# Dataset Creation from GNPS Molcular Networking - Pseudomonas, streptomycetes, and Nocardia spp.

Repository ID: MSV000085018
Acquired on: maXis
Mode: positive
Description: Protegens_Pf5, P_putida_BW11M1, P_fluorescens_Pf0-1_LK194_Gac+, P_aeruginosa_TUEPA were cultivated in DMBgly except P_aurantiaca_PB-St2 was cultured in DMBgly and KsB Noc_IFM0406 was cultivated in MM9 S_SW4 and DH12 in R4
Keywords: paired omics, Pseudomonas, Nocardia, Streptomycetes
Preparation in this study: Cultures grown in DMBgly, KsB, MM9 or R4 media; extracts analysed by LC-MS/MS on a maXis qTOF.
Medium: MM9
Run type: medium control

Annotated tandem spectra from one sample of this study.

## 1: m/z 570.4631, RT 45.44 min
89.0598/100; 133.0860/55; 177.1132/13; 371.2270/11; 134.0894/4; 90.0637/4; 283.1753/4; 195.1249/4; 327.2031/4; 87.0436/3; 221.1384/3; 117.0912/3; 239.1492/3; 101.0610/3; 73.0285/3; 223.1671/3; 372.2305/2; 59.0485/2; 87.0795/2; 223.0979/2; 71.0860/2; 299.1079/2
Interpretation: Likely formula C29H60O9 ([M+NH4]+, ion C29H64NO9+).
Candidates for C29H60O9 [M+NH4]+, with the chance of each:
  CCCCCCCCCCCC(C)OCCOCCOCCOCCOCCOCCOCCOCCO (0.26)
  CCCCCCCCCCCCCOCCOCCOCCOCCOCCOCCOCCOCCO (0.14)
  CCCCCCCCCCC(CC)OCCOCCOCCOCCOCCOCCOCCOCCO (in silico) (0.04)
  CCCCCCC(CCCCCC)OCCOCCOCCOCCOCCOCCOCCOCCO (in silico) (0.03)
  something else (0.53)
Fragment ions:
  371.2270 = C16H35O9+
  177.1132 = C8H17O4+
  133.0860 = C6H13O3+
  89.0598 = C4H9O2+

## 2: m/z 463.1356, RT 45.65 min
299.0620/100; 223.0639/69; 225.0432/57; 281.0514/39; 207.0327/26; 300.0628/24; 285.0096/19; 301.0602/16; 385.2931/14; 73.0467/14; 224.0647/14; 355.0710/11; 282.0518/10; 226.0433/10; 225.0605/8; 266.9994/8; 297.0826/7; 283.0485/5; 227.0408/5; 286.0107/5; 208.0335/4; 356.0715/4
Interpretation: Not annotated.

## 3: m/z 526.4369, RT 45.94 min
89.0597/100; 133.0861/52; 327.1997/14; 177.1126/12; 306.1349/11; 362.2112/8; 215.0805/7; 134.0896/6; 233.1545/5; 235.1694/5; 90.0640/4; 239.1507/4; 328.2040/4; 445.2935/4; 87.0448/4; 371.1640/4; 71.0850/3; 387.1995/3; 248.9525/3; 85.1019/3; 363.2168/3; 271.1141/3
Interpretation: Likely formula C27H56O8 ([M+NH4]+, ion C27H60NO8+). Class: Organooxygen compounds.
Candidates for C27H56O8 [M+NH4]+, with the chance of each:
  CCCCCCCCCCCCCOCCOCCOCCOCCOCCOCCOCCO (0.19)
  CCCCCCCCCCCC(C)OCCOCCOCCOCCOCCOCCOCCO (in silico) (0.10)
  something else (0.71)
Fragment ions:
  235.1694 = C15H23O2+
  233.1545 = C15H21O2+

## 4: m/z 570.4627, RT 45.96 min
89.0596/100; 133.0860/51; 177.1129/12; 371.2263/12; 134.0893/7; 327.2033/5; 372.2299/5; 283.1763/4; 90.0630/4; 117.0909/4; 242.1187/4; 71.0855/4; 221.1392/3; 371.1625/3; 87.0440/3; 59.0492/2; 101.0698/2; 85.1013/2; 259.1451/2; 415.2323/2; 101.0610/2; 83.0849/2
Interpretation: Likely formula C29H60O9 ([M+NH4]+, ion C29H64NO9+). Class: Organooxygen compounds.
Candidates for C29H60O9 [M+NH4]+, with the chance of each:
  CCCCCCCCCCCC(C)OCCOCCOCCOCCOCCOCCOCCOCCO (0.26)
  CCCCCCCCCCCCCOCCOCCOCCOCCOCCOCCOCCOCCO (0.14)
  CCCCCCCCCCC(CC)OCCOCCOCCOCCOCCOCCOCCOCCO (in silico) (0.04)
  CCCCCCC(CCCCCC)OCCOCCOCCOCCOCCOCCOCCOCCO (in silico) (0.03)
  something else (0.53)
Fragment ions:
  283.1763 = C12H27O7+
  177.1129 = C8H17O4+
  133.0860 = C6H13O3+
  89.0596 = C4H9O2+

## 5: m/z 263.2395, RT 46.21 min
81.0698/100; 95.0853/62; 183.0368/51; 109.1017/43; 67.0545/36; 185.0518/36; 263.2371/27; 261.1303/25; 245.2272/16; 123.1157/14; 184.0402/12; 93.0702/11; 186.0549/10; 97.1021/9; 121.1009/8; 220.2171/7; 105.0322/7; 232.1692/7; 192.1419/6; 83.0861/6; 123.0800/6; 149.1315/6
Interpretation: Composition C18H31O+; not identified further.
Fragment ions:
  263.2371 = precursor
  245.2272 = C18H29+ loss of H2O
  123.0800 = C8H11O+
  121.1009 = C9H13+
  109.1017 = C8H13+
  97.1021 = C7H13+
  95.0853 = C7H11+
  93.0702 = C7H9+
  83.0861 = C6H11+
  81.0698 = C6H9+
  67.0545 = C5H7+

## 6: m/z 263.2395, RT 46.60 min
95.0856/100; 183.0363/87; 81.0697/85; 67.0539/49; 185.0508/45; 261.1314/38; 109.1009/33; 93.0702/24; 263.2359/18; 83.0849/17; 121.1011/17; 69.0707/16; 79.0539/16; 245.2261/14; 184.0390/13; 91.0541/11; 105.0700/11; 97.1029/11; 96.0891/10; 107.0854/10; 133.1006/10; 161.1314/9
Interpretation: Composition C18H31O+; not identified further.
Fragment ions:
  263.2359 = precursor
  245.2261 = C18H29+ loss of H2O
  133.1006 = C10H13+
  121.1011 = C9H13+
  109.1009 = C8H13+
  107.0854 = C8H11+
  105.0700 = C8H9+
  95.0856 = C7H11+
  93.0702 = C7H9+
  91.0541 = C7H7+
  83.0849 = C6H11+
  81.0697 = C6H9+
  79.0539 = C6H7+
  69.0707 = C5H9+
  67.0539 = C5H7+

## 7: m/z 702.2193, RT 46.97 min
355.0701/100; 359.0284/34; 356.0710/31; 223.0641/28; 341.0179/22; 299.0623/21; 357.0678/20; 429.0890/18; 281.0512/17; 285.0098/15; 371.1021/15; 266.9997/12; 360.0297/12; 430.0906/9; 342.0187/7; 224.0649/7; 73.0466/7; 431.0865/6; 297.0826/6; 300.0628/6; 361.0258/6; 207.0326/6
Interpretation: No annotation.

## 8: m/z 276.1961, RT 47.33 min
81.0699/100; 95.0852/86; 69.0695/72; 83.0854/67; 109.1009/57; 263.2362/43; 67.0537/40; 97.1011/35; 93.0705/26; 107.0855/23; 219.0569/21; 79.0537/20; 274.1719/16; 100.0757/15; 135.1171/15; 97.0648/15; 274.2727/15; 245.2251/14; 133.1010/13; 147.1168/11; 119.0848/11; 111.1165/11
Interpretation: C15H27NNaO2+ fits the precursor and fragments; [M+Na]+ of C15H27NO2. Structure not assigned.
Fragment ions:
  147.1168 = C11H15+
  135.1171 = C10H15+
  133.1010 = C10H13+
  119.0848 = C9H11+
  111.1165 = C8H15+
  109.1009 = C8H13+
  107.0855 = C8H11+
  100.0757 = C5H10NO+
  97.1011 = C7H13+
  97.0648 = C6H9O+
  95.0852 = C7H11+
  93.0705 = C7H9+
  83.0854 = C6H11+
  81.0699 = C6H9+
  79.0537 = C6H7+
  69.0695 = C5H9+
  67.0537 = C5H7+

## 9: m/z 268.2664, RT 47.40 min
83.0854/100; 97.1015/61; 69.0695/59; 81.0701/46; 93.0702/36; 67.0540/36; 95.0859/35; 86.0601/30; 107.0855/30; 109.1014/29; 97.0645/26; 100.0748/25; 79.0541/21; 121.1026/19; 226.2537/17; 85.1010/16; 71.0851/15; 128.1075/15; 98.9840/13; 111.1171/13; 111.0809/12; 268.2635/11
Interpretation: Composition C17H34NO+; not identified further.
Fragment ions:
  268.2635 = precursor
  226.2537 = C15H32N+ loss of C2H2O
  128.1075 = C7H14NO+
  111.1171 = C8H15+
  111.0809 = C7H11O+
  109.1014 = C8H13+
  107.0855 = C8H11+
  97.1015 = C7H13+
  97.0645 = C6H9O+
  95.0859 = C7H11+
  93.0702 = C7H9+
  86.0601 = C4H8NO+
  85.1010 = C6H13+
  83.0854 = C6H11+
  81.0701 = C6H9+
  79.0541 = C6H7+
  71.0851 = C5H11+
  69.0695 = C5H9+
  67.0540 = C5H7+

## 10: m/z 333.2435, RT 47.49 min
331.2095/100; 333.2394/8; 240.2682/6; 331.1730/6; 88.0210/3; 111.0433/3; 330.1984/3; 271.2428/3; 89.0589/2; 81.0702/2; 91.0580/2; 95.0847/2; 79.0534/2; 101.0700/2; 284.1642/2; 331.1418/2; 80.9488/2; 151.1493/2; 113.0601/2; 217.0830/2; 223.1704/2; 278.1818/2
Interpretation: Not annotated.

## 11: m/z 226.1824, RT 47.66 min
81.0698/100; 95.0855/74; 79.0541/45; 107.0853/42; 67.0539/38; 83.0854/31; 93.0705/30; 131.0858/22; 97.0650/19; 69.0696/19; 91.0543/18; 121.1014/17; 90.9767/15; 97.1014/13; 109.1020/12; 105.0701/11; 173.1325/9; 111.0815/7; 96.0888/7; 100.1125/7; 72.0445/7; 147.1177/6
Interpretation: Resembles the [M+H-H2O]+ spectrum of Brassylic acid (O=C(O)CCCCCCCCCCCC(=O)O, m/z 227.1642); the precursor differs by +HN -O. That gives C13H24NO2+. The formula is firmer than the structure.
Fragment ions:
  173.1325 = C13H17+ loss of 2 H2O + NH3
  147.1177 = C11H15+ loss of C2H9NO2
  131.0858 = C10H11+ loss of C3H13NO2
  121.1014 = C9H13+
  111.0815 = C7H11O+
  109.1020 = C8H13+
  107.0853 = C8H11+
  105.0701 = C8H9+
  97.1014 = C7H13+
  97.0650 = C6H9O+
  95.0855 = C7H11+
  93.0705 = C7H9+
  91.0543 = C7H7+
  83.0854 = C6H11+
  81.0698 = C6H9+
  79.0541 = C6H7+

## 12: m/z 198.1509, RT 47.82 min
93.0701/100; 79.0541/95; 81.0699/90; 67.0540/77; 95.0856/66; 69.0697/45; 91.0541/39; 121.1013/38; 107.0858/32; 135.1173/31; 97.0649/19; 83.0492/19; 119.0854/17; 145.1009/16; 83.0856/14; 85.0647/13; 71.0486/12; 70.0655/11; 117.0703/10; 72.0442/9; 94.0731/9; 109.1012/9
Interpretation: Composition C11H20NO2+; not identified further.
Fragment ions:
  145.1009 = C11H13+ loss of 2 H2O + NH3
  135.1173 = C10H15+ loss of CH5NO2
  121.1013 = C9H13+ loss of C2H7NO2
  119.0854 = C9H11+ loss of C2H9NO2
  117.0703 = C9H9+ loss of C2H11NO2
  109.1012 = C8H13+ loss of C3H7NO2
  107.0858 = C8H11+ loss of C3H9NO2
  97.0649 = C6H9O+
  95.0856 = C7H11+
  93.0701 = C7H9+
  91.0541 = C7H7+
  85.0647 = C5H9O+
  83.0856 = C6H11+
  83.0492 = C5H7O+
  81.0699 = C6H9+
  79.0541 = C6H7+
  72.0442 = C3H6NO+
  71.0486 = C4H7O+
  70.0655 = C4H8N+
  69.0697 = C5H9+
  67.0540 = C5H7+

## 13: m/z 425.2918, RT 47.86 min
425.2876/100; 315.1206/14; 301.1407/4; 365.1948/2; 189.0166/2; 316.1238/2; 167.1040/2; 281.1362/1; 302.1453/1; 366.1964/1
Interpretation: Unknown.

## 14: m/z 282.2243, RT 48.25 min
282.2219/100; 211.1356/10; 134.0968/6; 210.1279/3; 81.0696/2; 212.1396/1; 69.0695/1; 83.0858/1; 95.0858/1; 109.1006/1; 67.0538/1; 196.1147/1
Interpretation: Composition C20H28N+; not identified further.
Fragment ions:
  282.2219 = precursor
  211.1356 = C15H17N+•
  210.1279 = C15H16N+ loss of C5H12
  134.0968 = C9H12N+
  109.1006 = C8H13+
  95.0858 = C7H11+
  83.0858 = C6H11+
  81.0696 = C6H9+
  69.0695 = C5H9+
  67.0538 = C5H7+

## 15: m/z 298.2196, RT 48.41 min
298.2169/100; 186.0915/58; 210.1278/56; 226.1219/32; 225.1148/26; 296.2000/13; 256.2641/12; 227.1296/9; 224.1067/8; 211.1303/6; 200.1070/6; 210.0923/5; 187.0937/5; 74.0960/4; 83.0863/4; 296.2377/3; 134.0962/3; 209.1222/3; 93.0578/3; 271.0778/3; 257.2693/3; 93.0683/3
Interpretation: Likely formula C20H27NO ([M+H]+, ion C20H28NO+).
Fragment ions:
  298.2169 = precursor
  226.1219 = C15H16NO+ loss of C5H12
  210.1278 = C15H16N+ loss of C5H12O
  200.1070 = C13H14NO+ loss of C7H14
  186.0915 = C12H12NO+
  134.0962 = C9H12N+
  83.0863 = C6H11+
  74.0960 = C4H12N+

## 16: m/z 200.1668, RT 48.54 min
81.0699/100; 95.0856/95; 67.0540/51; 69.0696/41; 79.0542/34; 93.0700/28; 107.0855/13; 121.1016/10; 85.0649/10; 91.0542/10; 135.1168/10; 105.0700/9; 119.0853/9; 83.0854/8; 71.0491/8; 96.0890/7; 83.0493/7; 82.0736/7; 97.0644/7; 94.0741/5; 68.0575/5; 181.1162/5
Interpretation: Composition C11H22NO2+; not identified further.
Fragment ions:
  135.1168 = C10H15+ loss of CH7NO2
  121.1016 = C9H13+ loss of C2H9NO2
  119.0853 = C9H11+ loss of C2H11NO2
  107.0855 = C8H11+ loss of C3H11NO2
  105.0700 = C8H9+ loss of C3H13NO2
  97.0644 = C6H9O+
  95.0856 = C7H11+
  93.0700 = C7H9+
  91.0542 = C7H7+
  85.0649 = C5H9O+
  83.0854 = C6H11+
  83.0493 = C5H7O+
  81.0699 = C6H9+
  79.0542 = C6H7+
  71.0491 = C4H7O+
  69.0696 = C5H9+
  67.0540 = C5H7+

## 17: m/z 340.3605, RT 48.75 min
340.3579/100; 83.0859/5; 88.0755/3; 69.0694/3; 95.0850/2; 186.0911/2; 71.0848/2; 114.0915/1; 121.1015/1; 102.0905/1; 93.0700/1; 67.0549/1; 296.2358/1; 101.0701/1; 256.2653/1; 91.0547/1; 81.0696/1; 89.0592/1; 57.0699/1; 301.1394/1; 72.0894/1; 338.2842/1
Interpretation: Likely formula C22H45NO ([M+H]+, ion C22H46NO+).
Candidates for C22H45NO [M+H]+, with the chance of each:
  Docosanamide, CCCCCCCCCCCCCCCCCCCCCC(N)=O (0.21)
  something else (0.79)
Fragment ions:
  340.3579 = precursor
  121.1015 = C9H13+
  114.0915 = C6H12NO+
  102.0905 = C5H12NO+
  95.0850 = C7H11+
  93.0700 = C7H9+
  88.0755 = C4H10NO+
  83.0859 = C6H11+
  81.0696 = C6H9+
  71.0848 = C5H11+
  69.0694 = C5H9+
  67.0549 = C5H7+
  57.0699 = C4H9+

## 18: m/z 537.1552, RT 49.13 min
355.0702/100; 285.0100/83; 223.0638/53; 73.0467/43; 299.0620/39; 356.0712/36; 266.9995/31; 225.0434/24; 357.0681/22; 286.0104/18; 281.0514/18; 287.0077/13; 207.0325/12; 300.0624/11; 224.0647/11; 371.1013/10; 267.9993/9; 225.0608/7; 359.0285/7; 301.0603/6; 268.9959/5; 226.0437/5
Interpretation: No annotation.

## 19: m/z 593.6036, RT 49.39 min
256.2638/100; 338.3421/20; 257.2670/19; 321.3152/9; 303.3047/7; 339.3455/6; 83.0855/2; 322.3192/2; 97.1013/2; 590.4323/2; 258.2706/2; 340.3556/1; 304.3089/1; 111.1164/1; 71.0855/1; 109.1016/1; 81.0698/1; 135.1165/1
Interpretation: Composition C38H77N2O2+; not identified further.
Fragment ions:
  338.3421 = C22H44NO+
  321.3152 = C22H41O+
  303.3047 = C22H39+
  256.2638 = C16H34NO+

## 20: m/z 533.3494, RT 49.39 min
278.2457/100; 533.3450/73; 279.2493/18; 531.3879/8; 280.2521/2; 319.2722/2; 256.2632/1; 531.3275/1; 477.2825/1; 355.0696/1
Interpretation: Unknown.
